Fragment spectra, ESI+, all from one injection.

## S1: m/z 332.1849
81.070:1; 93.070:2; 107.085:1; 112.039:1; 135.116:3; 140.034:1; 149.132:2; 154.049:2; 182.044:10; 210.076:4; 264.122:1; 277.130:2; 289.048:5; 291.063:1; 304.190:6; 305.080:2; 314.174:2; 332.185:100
Ion formula C19H26NO4+; adduct and structure open. (p = 0.93). RT = 5.4 min.
Annotated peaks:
  332.185 = precursor
  314.174 = C19H24NO3+ loss of H2O
  304.190 = C18H26NO3+ loss of CO
  277.130 = C15H19NO4+•
  264.122 = C14H18NO4+ loss of C5H8
  210.076 = C10H12NO4+
  182.044 = C8H8NO4+
  154.049 = C7H8NO3+
  149.132 = C11H17+
  140.034 = C6H6NO3+
  135.116 = C10H15+
  112.039 = C5H6NO2+
  107.085 = C8H11+
  93.070 = C7H9+
  81.070 = C6H9+

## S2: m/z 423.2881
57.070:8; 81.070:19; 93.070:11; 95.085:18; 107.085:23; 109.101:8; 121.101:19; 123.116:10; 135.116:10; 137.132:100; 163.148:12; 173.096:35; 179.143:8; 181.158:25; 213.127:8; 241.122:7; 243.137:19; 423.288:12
Best ion formula, uncertain: C28H39O3+. (p = 0.81). RT = 5.4 min.
Annotated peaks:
  423.288 = precursor
  243.137 = C16H19O2+
  241.122 = C16H17O2+
  213.127 = C15H17O+
  181.158 = C12H21O+
  179.143 = C12H19O+
  173.096 = C12H13O+
  163.148 = C12H19+
  137.132 = C10H17+
  135.116 = C10H15+
  123.116 = C9H15+
  121.101 = C9H13+
  109.101 = C8H13+
  107.085 = C8H11+
  95.085 = C7H11+
  93.070 = C7H9+
  81.070 = C6H9+
  57.070 = C4H9+

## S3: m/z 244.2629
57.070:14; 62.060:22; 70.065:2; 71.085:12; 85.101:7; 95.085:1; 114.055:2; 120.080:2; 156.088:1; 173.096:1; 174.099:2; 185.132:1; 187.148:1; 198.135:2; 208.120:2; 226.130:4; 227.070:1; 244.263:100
C15H34NO+; most likely C15H33NO as [M+H]+. No structure assigned. (p = 0.95). RT = 5.4 min.
Candidates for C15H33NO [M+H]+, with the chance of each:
  2-(tridecan-2-ylamino)ethanol, CCCCCCCCCCCC(C)NCCO (15%)
  not listed (85%)
Annotated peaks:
  244.263 = precursor
  85.101 = C6H13+
  71.085 = C5H11+
  70.065 = C4H8N+
  62.060 = C2H8NO+
  57.070 = C4H9+

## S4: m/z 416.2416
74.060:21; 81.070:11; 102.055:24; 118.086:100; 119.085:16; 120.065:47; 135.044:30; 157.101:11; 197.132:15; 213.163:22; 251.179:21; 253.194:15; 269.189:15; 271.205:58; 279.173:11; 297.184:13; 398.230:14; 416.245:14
Ion formula C24H34NO5+; adduct and structure open. (p = 0.99). RT = 5.4 min.
Annotated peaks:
  416.245 = precursor
  398.230 = C24H32NO4+ loss of H2O
  297.184 = C20H25O2+
  279.173 = C20H23O+
  271.205 = C19H27O+
  269.189 = C19H25O+
  253.194 = C19H25+
  251.179 = C19H23+
  213.163 = C16H21+
  197.132 = C15H17+
  157.101 = C12H13+
  135.044 = C8H7O2+
  120.065 = C4H10NO3+
  119.085 = C9H11+
  118.086 = C5H12NO2+
  102.055 = C4H8NO2+
  81.070 = C6H9+
  74.060 = C3H8NO+

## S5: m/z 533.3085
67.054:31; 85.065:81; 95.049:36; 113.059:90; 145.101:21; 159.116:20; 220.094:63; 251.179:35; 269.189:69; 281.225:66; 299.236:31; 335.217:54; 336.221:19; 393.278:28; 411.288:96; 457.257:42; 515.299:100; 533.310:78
Formula only (level 4): ion C30H45O8+; adduct uncertain. RT = 5.4 min.
Annotated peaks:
  533.310 = precursor
  515.299 = C30H43O7+ loss of H2O
  457.257 = C27H37O6+ loss of C3H8O2
  411.288 = C27H39O3+
  393.278 = C27H37O2+
  299.236 = C21H31O+
  281.225 = C21H29+
  269.189 = C19H25O+
  251.179 = C19H23+
  159.116 = C12H15+
  145.101 = C11H13+
  113.059 = C6H9O2+
  95.049 = C6H7O+
  85.065 = C5H9O+
  67.054 = C5H7+

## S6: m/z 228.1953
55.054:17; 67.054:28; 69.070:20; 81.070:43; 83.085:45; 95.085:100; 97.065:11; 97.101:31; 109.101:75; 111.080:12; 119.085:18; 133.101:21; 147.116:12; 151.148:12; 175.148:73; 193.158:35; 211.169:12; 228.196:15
Ion formula C13H26NO2+; adduct and structure open. Class: Fatty Acyls. (p = 1.00). RT = 5.5 min.
Annotated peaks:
  228.196 = precursor
  211.169 = C13H23O2+ loss of NH3
  193.158 = C13H21O+ loss of H2O + NH3
  175.148 = C13H19+ loss of 2 H2O + NH3
  151.148 = C11H19+ loss of C2H7NO2
  147.116 = C11H15+ loss of C2H11NO2
  133.101 = C10H13+ loss of C3H13NO2
  119.085 = C9H11+
  111.080 = C7H11O+
  109.101 = C8H13+
  97.101 = C7H13+
  97.065 = C6H9O+
  95.085 = C7H11+
  83.085 = C6H11+
  81.070 = C6H9+
  69.070 = C5H9+
  67.054 = C5H7+
  55.054 = C4H7+

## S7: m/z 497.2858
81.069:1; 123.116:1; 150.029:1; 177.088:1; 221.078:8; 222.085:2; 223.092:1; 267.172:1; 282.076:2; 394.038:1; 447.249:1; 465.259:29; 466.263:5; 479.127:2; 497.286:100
C28H42NaO6+; most likely C28H42O6 as [M+Na]+. No structure assigned. (p = 0.98). RT = 5.5 min.
Candidates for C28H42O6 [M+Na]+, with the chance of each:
  Ambruticin, CCC1OC(C(C)=CC(C)C=CC2C(C)C2C=CC2OC(CC(=O)O)CC(O)C2O)CC=C1C (10%)
  C=C1CC2(O)CC(O)C(C)C(O2)C(C)C=CC(OC)C(OC)CCCCC(c2ccccc2)O1 (6%)
  COC1C=CC(C)C2OC(O)(CCC2C)C(C)C(=O)OC(c2ccccc2)CCCCC1OC (6%)
  not listed (78%)
Annotated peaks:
  497.286 = precursor
  465.259 = C27H38NaO5+ loss of CH4O
  221.078 = C10H14NaO4+
  177.088 = C9H14NaO2+

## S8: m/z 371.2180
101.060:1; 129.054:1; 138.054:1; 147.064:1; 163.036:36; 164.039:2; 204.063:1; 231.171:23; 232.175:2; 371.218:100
C21H32NaO4+; most likely C21H32O4 as [M+Na]+. No structure assigned. (p = 0.91). RT = 5.6 min.
Candidates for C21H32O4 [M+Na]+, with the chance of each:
  ACTG toxin B, CC(C)=CCC=C(C)C1CCC(C)(O)C1CC1=C(O)CCC(O)C1=O (6%)
  CC(C)=CCCC(C)C1(O)CCC2(C)OC3=C(CC21)C(=O)C(O)CC3 (6%)
  Tricycloalternarene I, CC(C)=CCCC(C)(O)C1CCC2(C)OC3=C(CC12)C(=O)C(O)CC3 (4%)
  not listed (84%)
Annotated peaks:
  371.218 = precursor
  231.171 = C14H24NaO+
  163.036 = C7H8NaO3+

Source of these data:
Source: Alternaria
Mass spectrometer: Q Exactive
Preparation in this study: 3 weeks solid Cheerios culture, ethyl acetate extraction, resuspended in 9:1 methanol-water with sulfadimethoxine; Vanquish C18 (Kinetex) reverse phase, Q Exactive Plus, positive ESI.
Time: 3 weeks
Extract: ethyl acetate
Material: fungal culture extract
Method: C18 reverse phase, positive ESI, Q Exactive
Data set: Chemical and Genetic Fungal Diversity
MassIVE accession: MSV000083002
